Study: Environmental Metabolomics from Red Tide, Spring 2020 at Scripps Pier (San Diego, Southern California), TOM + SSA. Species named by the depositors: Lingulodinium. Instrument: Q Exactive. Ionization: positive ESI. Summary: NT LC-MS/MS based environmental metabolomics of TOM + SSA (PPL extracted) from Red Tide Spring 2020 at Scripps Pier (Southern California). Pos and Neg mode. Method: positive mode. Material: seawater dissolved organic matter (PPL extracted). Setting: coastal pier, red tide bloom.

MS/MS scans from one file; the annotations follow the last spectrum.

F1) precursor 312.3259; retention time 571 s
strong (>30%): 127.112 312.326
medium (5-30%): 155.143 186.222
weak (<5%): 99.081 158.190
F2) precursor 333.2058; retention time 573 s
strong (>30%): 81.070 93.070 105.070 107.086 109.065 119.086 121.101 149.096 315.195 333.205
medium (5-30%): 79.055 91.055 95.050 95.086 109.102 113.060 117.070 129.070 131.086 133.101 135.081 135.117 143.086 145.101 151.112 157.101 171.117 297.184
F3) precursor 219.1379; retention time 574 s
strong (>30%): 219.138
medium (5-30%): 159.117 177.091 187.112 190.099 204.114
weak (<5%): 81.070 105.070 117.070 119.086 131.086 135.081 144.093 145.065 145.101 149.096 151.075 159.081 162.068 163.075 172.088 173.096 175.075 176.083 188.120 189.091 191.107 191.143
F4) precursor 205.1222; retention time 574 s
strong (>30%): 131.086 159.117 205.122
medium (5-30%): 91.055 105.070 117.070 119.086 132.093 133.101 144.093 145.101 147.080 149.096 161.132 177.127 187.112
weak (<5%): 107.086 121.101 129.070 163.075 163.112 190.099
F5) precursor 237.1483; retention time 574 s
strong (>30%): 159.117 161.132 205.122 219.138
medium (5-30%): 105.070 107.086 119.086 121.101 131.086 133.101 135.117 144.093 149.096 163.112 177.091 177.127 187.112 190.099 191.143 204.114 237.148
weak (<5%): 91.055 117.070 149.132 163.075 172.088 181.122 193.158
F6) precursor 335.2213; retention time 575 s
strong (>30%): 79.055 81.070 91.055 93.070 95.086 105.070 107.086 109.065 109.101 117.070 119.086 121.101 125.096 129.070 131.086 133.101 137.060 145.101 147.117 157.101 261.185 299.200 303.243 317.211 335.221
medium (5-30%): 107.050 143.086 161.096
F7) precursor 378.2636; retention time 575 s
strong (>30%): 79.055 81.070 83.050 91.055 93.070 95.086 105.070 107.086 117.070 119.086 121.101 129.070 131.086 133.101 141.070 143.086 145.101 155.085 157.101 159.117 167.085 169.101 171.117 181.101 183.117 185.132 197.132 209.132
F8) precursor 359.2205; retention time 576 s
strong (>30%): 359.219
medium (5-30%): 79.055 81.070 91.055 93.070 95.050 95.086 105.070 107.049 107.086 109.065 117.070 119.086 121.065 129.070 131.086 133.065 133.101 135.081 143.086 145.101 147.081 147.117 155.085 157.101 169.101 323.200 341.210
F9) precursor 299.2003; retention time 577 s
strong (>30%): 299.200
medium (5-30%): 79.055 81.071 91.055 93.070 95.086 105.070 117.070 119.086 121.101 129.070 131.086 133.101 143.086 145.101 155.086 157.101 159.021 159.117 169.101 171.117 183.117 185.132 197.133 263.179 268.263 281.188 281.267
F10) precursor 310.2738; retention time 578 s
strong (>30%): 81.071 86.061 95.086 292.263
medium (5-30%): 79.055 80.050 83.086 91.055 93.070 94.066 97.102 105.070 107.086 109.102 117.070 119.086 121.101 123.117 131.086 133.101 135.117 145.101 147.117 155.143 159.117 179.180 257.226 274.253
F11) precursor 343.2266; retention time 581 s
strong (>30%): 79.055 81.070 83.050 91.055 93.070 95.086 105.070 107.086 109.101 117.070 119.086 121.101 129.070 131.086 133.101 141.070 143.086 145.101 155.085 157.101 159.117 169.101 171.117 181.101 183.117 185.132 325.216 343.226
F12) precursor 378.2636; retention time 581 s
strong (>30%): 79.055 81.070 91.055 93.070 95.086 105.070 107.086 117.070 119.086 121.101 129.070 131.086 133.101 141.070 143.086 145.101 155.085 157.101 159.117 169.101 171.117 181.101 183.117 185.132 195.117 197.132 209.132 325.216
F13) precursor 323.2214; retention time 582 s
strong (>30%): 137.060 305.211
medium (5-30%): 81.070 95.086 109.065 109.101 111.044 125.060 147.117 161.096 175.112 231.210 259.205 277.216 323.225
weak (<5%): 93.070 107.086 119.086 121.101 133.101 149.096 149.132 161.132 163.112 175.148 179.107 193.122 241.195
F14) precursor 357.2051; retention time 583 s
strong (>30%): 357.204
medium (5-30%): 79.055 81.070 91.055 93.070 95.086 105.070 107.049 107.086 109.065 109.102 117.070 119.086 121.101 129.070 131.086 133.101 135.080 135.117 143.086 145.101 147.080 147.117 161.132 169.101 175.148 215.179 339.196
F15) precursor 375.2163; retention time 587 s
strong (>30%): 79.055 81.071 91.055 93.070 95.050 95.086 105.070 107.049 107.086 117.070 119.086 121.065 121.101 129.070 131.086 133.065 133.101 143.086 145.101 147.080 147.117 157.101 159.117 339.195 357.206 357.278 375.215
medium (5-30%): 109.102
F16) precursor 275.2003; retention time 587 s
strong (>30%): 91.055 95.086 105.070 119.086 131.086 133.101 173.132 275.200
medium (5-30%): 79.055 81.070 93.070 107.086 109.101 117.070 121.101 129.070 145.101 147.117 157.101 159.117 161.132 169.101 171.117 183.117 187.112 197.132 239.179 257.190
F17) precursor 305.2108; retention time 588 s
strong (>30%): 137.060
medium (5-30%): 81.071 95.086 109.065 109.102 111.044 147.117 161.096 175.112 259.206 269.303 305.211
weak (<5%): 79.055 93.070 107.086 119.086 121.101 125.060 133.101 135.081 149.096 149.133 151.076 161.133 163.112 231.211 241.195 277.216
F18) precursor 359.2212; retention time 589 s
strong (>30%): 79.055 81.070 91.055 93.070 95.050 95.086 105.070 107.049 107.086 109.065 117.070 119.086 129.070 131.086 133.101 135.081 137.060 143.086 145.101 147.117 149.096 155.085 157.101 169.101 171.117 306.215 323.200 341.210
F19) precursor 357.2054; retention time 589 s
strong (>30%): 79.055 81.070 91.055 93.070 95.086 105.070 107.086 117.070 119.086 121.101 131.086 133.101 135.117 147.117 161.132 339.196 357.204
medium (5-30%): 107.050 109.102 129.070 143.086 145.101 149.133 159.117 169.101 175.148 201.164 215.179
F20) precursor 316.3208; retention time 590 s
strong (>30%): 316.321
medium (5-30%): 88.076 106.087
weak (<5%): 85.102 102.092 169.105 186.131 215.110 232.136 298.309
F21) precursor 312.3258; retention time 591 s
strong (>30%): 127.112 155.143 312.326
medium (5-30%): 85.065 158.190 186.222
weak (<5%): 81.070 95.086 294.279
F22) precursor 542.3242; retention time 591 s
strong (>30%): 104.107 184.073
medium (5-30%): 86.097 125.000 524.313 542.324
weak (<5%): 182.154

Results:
F1 (312.3259): Composition C20H42NO+; not identified further.
Annotated peaks: 99.081 = C6H11O+; 127.112 = C8H15O+; 155.143 = C10H19O+; 158.190 = C10H24N+; 186.222 = C12H28N+; 312.326 = precursor
F2 (333.2058): Composition C20H29O4+; not identified further. Confidence 1.00.
Annotated peaks: 79.055 = C6H7+; 81.070 = C6H9+; 91.055 = C7H7+; 93.070 = C7H9+; 95.050 = C6H7O+; 95.086 = C7H11+; 105.070 = C8H9+; 107.086 = C8H11+; 109.065 = C7H9O+; 109.102 = C8H13+; 113.060 = C6H9O2+; 117.070 = C9H9+; 119.086 = C9H11+; 121.101 = C9H13+; 129.070 = C10H9+; 131.086 = C10H11+; 133.101 = C10H13+; 135.081 = C9H11O+; 135.117 = C10H15+; 143.086 = C11H11+; 145.101 = C11H13+; 149.096 = C10H13O+; 151.112 = C10H15O+; 157.101 = C12H13+; 171.117 = C13H15+; 333.205 = precursor
F3 (219.1379): Composition C14H19O2+; not identified further.
Annotated peaks: 81.070 = C6H9+; 105.070 = C8H9+; 117.070 = C9H9+; 119.086 = C9H11+; 131.086 = C10H11+ (C4H8O2 lost); 135.081 = C9H11O+ (C5H8O lost); 145.065 = C10H9O+ (C4H10O lost); 145.101 = C11H13+ (C3H6O2 lost); 149.096 = C10H13O+ (C4H6O lost); 151.075 = C9H11O2+ (C5H8 lost); 159.081 = C11H11O+ (C3H8O lost); 159.117 = C12H15+ (C2H4O2 lost); 163.075 = C10H11O2+ (C4H8 lost); 172.088 = C12H12O+•; 173.096 = C12H13O+ (C2H6O lost); 175.075 = C11H11O2+ (C3H8 lost); 177.091 = C11H13O2+ (C3H6 lost); 187.112 = C13H15O+ (CH4O lost); 188.120 = C13H16O+•; 189.091 = C12H13O2+ (C2H6 lost); 190.099 = C12H14O2+•; 191.107 = C12H15O2+ (C2H4 lost); 191.143 = C13H19O+ (CO lost); 204.114 = C13H16O2+•; 219.138 = precursor
F4 (205.1222): Composition C13H17O2+; not identified further. Confidence 1.00.
Annotated peaks: 91.055 = C7H7+; 105.070 = C8H9+; 107.086 = C8H11+ (C5H6O2 lost); 117.070 = C9H9+ (C4H8O2 lost); 119.086 = C9H11+ (C4H6O2 lost); 121.101 = C9H13+ (C4H4O2 lost); 131.086 = C10H11+ (C3H6O2 lost); 133.101 = C10H13+ (C3H4O2 lost); 145.101 = C11H13+ (C2H4O2 lost); 147.080 = C10H11O+ (C3H6O lost); 149.096 = C10H13O+ (C3H4O lost); 159.117 = C12H15+ (CH2O2 lost); 161.132 = C12H17+ (CO2 lost); 163.075 = C10H11O2+ (C3H6 lost); 177.127 = C12H17O+ (CO lost); 187.112 = C13H15O+ (H2O lost); 205.122 = precursor
F5 (237.1483): C14H21O3+; most likely C14H20O3 as [M+H]+. No structure assigned.
Annotated peaks: 105.070 = C8H9+; 107.086 = C8H11+; 117.070 = C9H9+; 119.086 = C9H11+; 121.101 = C9H13+; 131.086 = C10H11+; 133.101 = C10H13+; 135.117 = C10H15+; 149.096 = C10H13O+ (C4H8O2 lost); 149.132 = C11H17+ (C3H4O3 lost); 159.117 = C12H15+ (C2H6O3 lost); 161.132 = C12H17+ (C2H4O3 lost); 163.112 = C11H15O+ (C3H6O2 lost); 177.091 = C11H13O2+ (C3H8O lost); 177.127 = C12H17O+ (C2H4O2 lost); 187.112 = C13H15O+ (CH6O2 lost); 191.143 = C13H19O+ (CH2O2 lost); 205.122 = C13H17O2+ (CH4O lost); 219.138 = C14H19O2+ (H2O lost); 237.148 = precursor
F6 (335.2213): C20H31O4+; most likely C20H30O4 as [M+H]+. No structure assigned. Confidence 0.79.
Annotated peaks: 79.055 = C6H7+; 81.070 = C6H9+; 91.055 = C7H7+; 93.070 = C7H9+; 95.086 = C7H11+; 105.070 = C8H9+; 107.050 = C7H7O+; 107.086 = C8H11+; 109.065 = C7H9O+; 109.101 = C8H13+; 117.070 = C9H9+; 119.086 = C9H11+; 121.101 = C9H13+; 125.096 = C8H13O+; 129.070 = C10H9+; 131.086 = C10H11+; 133.101 = C10H13+; 137.060 = C8H9O2+; 143.086 = C11H11+; 145.101 = C11H13+; 147.117 = C11H15+; 157.101 = C12H13+; 161.096 = C11H13O+; 261.185 = C17H25O2+ (C3H6O2 lost); 317.211 = C20H29O3+ (H2O lost); 335.221 = precursor
F7 (378.2636): C22H36NO4+; most likely C22H32O4 as [M+NH4]+. No structure assigned.
Annotated peaks: 79.055 = C6H7+; 81.070 = C6H9+; 83.050 = C5H7O+; 91.055 = C7H7+; 93.070 = C7H9+; 95.086 = C7H11+; 105.070 = C8H9+; 107.086 = C8H11+; 117.070 = C9H9+; 119.086 = C9H11+; 121.101 = C9H13+; 129.070 = C10H9+; 131.086 = C10H11+; 133.101 = C10H13+; 141.070 = C11H9+; 143.086 = C11H11+; 145.101 = C11H13+; 155.085 = C12H11+; 157.101 = C12H13+; 159.117 = C12H15+; 167.085 = C13H11+; 169.101 = C13H13+; 171.117 = C13H15+; 181.101 = C14H13+; 183.117 = C14H15+; 185.132 = C14H17+; 197.132 = C15H17+
Ranked candidates for C22H32O4 [M+NH4]+: Iloprost, CC#CCC(C)C(O)C=CC1C(O)CC2CC(=CCCCC(=O)O)CC21: 48%; other: 52%
F8 (359.2205): No confident match or formula.
F9 (299.2003): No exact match. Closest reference: FA 20:5;O ([M+H-H2O]+ 301.2162), shifted by -2.0157 (-H2). (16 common, 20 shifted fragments) Ion formula C20H27O2+. The link is tentative. May be an in-source fragment of F6.
Annotated peaks: 79.055 = C6H7+; 81.071 = C6H9+; 91.055 = C7H7+; 93.070 = C7H9+; 95.086 = C7H11+; 105.070 = C8H9+; 117.070 = C9H9+; 119.086 = C9H11+; 121.101 = C9H13+; 129.070 = C10H9+; 131.086 = C10H11+; 133.101 = C10H13+; 143.086 = C11H11+; 145.101 = C11H13+; 155.086 = C12H11+; 157.101 = C12H13+; 159.117 = C12H15+; 169.101 = C13H13+; 171.117 = C13H15+; 183.117 = C14H15+; 185.132 = C14H17+; 197.133 = C15H17+; 299.200 = precursor
F10 (310.2738): Composition C19H36NO2+; not identified further.
Annotated peaks: 79.055 = C6H7+; 80.050 = C5H6N+; 81.071 = C6H9+; 83.086 = C6H11+; 86.061 = C4H8NO+; 91.055 = C7H7+; 93.070 = C7H9+; 94.066 = C6H8N+; 95.086 = C7H11+; 97.102 = C7H13+; 105.070 = C8H9+; 107.086 = C8H11+; 109.102 = C8H13+; 117.070 = C9H9+; 119.086 = C9H11+; 121.101 = C9H13+; 123.117 = C9H15+; 131.086 = C10H11+; 133.101 = C10H13+; 135.117 = C10H15+; 145.101 = C11H13+; 147.117 = C11H15+; 155.143 = C10H19O+; 159.117 = C12H15+; 179.180 = C13H23+; 257.226 = C19H29+ (2 H2O + NH3 lost); 274.253 = C19H32N+ (2 H2O lost); 292.263 = C19H34NO+ (H2O lost)
F11 (343.2266): Composition C22H31O3+; not identified further. Confidence 1.00.
Annotated peaks: 79.055 = C6H7+; 81.070 = C6H9+; 83.050 = C5H7O+; 91.055 = C7H7+; 93.070 = C7H9+; 95.086 = C7H11+; 105.070 = C8H9+; 107.086 = C8H11+; 109.101 = C8H13+; 117.070 = C9H9+; 119.086 = C9H11+; 121.101 = C9H13+; 129.070 = C10H9+; 131.086 = C10H11+; 133.101 = C10H13+; 141.070 = C11H9+; 143.086 = C11H11+; 145.101 = C11H13+; 155.085 = C12H11+; 157.101 = C12H13+; 159.117 = C12H15+; 169.101 = C13H13+; 171.117 = C13H15+; 181.101 = C14H13+; 183.117 = C14H15+; 185.132 = C14H17+; 325.216 = C22H29O2+ (H2O lost); 343.226 = precursor
F12 (378.2636): C22H36NO4+; most likely C22H32O4 as [M+NH4]+. No structure assigned. Confidence 0.95.
Annotated peaks: 79.055 = C6H7+; 81.070 = C6H9+; 91.055 = C7H7+; 93.070 = C7H9+; 95.086 = C7H11+; 105.070 = C8H9+; 107.086 = C8H11+; 117.070 = C9H9+; 119.086 = C9H11+; 121.101 = C9H13+; 129.070 = C10H9+; 131.086 = C10H11+; 133.101 = C10H13+; 141.070 = C11H9+; 143.086 = C11H11+; 145.101 = C11H13+; 155.085 = C12H11+; 157.101 = C12H13+; 159.117 = C12H15+; 169.101 = C13H13+; 171.117 = C13H15+; 181.101 = C14H13+; 183.117 = C14H15+; 185.132 = C14H17+; 195.117 = C15H15+; 197.132 = C15H17+; 325.216 = C22H29O2+ (2 H2O + NH3 lost)
Ranked candidates for C22H32O4 [M+NH4]+: Iloprost, CC#CCC(C)C(O)C=CC1C(O)CC2CC(=CCCCC(=O)O)CC21: 47%; other: 53%
F13 (323.2214): C19H31O4+; most likely C19H30O4 as [M+H]+. No structure assigned.
Annotated peaks: 81.070 = C6H9+; 95.086 = C7H11+; 107.086 = C8H11+; 109.065 = C7H9O+; 109.101 = C8H13+; 111.044 = C6H7O2+; 121.101 = C9H13+; 125.060 = C7H9O2+; 137.060 = C8H9O2+; 147.117 = C11H15+; 149.132 = C11H17+; 161.096 = C11H13O+; 161.132 = C12H17+; 163.112 = C11H15O+; 175.112 = C12H15O+; 231.210 = C17H27+ (C2H4O4 lost); 241.195 = C18H25+ (CH6O4 lost); 259.205 = C18H27O+ (CH2O2 + H2O lost); 277.216 = C18H29O2+ (CH2O2 lost); 305.211 = C19H29O3+ (H2O lost); 323.225 = precursor
F14 (357.2051): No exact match. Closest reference: Bufalin, CC12CCC(O)CC1CCC1C2CCC2(C)C(c3ccc(=O)oc3)CCC12O ([M+H]+ 387.2530), shifted by -30.0470 (-C2H6). (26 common, 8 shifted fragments) Formula C22H28O4, [M+H]+. The formula is firmer than the structure. Co-elutes with F15, which gives this ion as a fragment: possibly formed in the source.
Annotated peaks: 79.055 = C6H7+; 81.070 = C6H9+; 91.055 = C7H7+; 93.070 = C7H9+; 95.086 = C7H11+; 105.070 = C8H9+; 107.049 = C7H7O+; 107.086 = C8H11+; 109.102 = C8H13+; 117.070 = C9H9+; 119.086 = C9H11+; 121.101 = C9H13+; 129.070 = C10H9+; 131.086 = C10H11+; 133.101 = C10H13+; 135.117 = C10H15+; 143.086 = C11H11+; 145.101 = C11H13+; 147.080 = C10H11O+; 147.117 = C11H15+; 161.132 = C12H17+; 169.101 = C13H13+; 175.148 = C13H19+; 339.196 = C22H27O3+ (H2O lost); 357.204 = precursor
F15 (375.2163): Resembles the [M+H]+ spectrum of Bufarenogin (CC12CCC(O)CC1CCC1C2C(=O)C(O)C2(C)C(c3ccc(=O)oc3)CCC12O, m/z 417.2272); the precursor differs by -C2H2O. (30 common, 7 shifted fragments) That gives C22H30O5 ([M+H]+). The scaffold is a hypothesis.
Annotated peaks: 79.055 = C6H7+; 81.071 = C6H9+; 91.055 = C7H7+; 93.070 = C7H9+; 95.050 = C6H7O+; 95.086 = C7H11+; 105.070 = C8H9+; 107.049 = C7H7O+; 107.086 = C8H11+; 109.102 = C8H13+; 117.070 = C9H9+; 119.086 = C9H11+; 121.065 = C8H9O+; 121.101 = C9H13+; 129.070 = C10H9+; 131.086 = C10H11+; 133.065 = C9H9O+; 133.101 = C10H13+; 143.086 = C11H11+; 145.101 = C11H13+; 147.080 = C10H11O+; 147.117 = C11H15+; 157.101 = C12H13+; 159.117 = C12H15+; 357.206 = C22H29O4+ (H2O lost); 375.215 = precursor
F16 (275.2003): Composition C18H27O2+; not identified further. Class: Fatty Acyls.
Annotated peaks: 79.055 = C6H7+; 81.070 = C6H9+; 91.055 = C7H7+; 93.070 = C7H9+; 95.086 = C7H11+; 105.070 = C8H9+; 107.086 = C8H11+; 109.101 = C8H13+; 117.070 = C9H9+; 119.086 = C9H11+; 121.101 = C9H13+; 129.070 = C10H9+; 131.086 = C10H11+; 133.101 = C10H13+; 145.101 = C11H13+; 147.117 = C11H15+; 157.101 = C12H13+; 159.117 = C12H15+; 161.132 = C12H17+; 171.117 = C13H15+; 173.132 = C13H17+; 187.112 = C13H15O+ (C5H12O lost); 197.132 = C15H17+ (C3H10O2 lost); 239.179 = C18H23+ (2 H2O lost); 257.190 = C18H25O+ (H2O lost); 275.200 = precursor
F17 (305.2108): Composition C19H29O3+; not identified further. Confidence 0.98.
Annotated peaks: 81.071 = C6H9+; 95.086 = C7H11+; 107.086 = C8H11+; 109.065 = C7H9O+; 109.102 = C8H13+; 111.044 = C6H7O2+; 121.101 = C9H13+; 125.060 = C7H9O2+; 133.101 = C10H13+; 137.060 = C8H9O2+; 147.117 = C11H15+; 161.096 = C11H13O+; 161.133 = C12H17+; 175.112 = C12H15O+; 231.211 = C17H27+ (C2H2O3 lost); 259.206 = C18H27O+ (CH2O2 lost); 305.211 = precursor
F18 (359.2212): No annotation.
F19 (357.2054): Level 3: related to the [M+H]+ ion of Bufalin, CC12CCC(O)CC1CCC1C2CCC2(C)C(c3ccc(=O)oc3)CCC12O, with -C2H6 (-30.0470 Da). 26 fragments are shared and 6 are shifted. Likely C22H28O4, observed as [M+H]+. The scaffold is a hypothesis. Possibly an in-source product of F15.
Annotated peaks: 79.055 = C6H7+; 81.070 = C6H9+; 91.055 = C7H7+; 93.070 = C7H9+; 95.086 = C7H11+; 105.070 = C8H9+; 107.050 = C7H7O+; 107.086 = C8H11+; 109.102 = C8H13+; 117.070 = C9H9+; 119.086 = C9H11+; 121.101 = C9H13+; 129.070 = C10H9+; 131.086 = C10H11+; 133.101 = C10H13+; 135.117 = C10H15+; 143.086 = C11H11+; 145.101 = C11H13+; 147.117 = C11H15+; 149.133 = C11H17+; 159.117 = C12H15+; 161.132 = C12H17+; 169.101 = C13H13+; 175.148 = C13H19+; 339.196 = C22H27O3+ (H2O lost); 357.204 = precursor
F20 (316.3208): Composition C19H42NO2+; not identified further.
Annotated peaks: 85.102 = C6H13+; 316.321 = precursor
F21 (312.3258): Composition C20H42NO+; not identified further. Confidence 0.99.
Annotated peaks: 85.065 = C5H9O+; 95.086 = C7H11+; 127.112 = C8H15O+; 155.143 = C10H19O+; 158.190 = C10H24N+; 186.222 = C12H28N+; 312.326 = precursor
F22 (542.3242): Fragments are those of a lysophosphatidylcholine. Mass fits LPC 20:5, C28H48NO7P, as [M+H]+.
Annotated peaks: 86.097 = C5H12N+; 104.107 = C5H14NO+; 125.000 = C2H6O4P+; 184.073 = C5H15NO4P+; 524.313 = C28H47NO6P+ (H2O lost); 542.324 = precursor
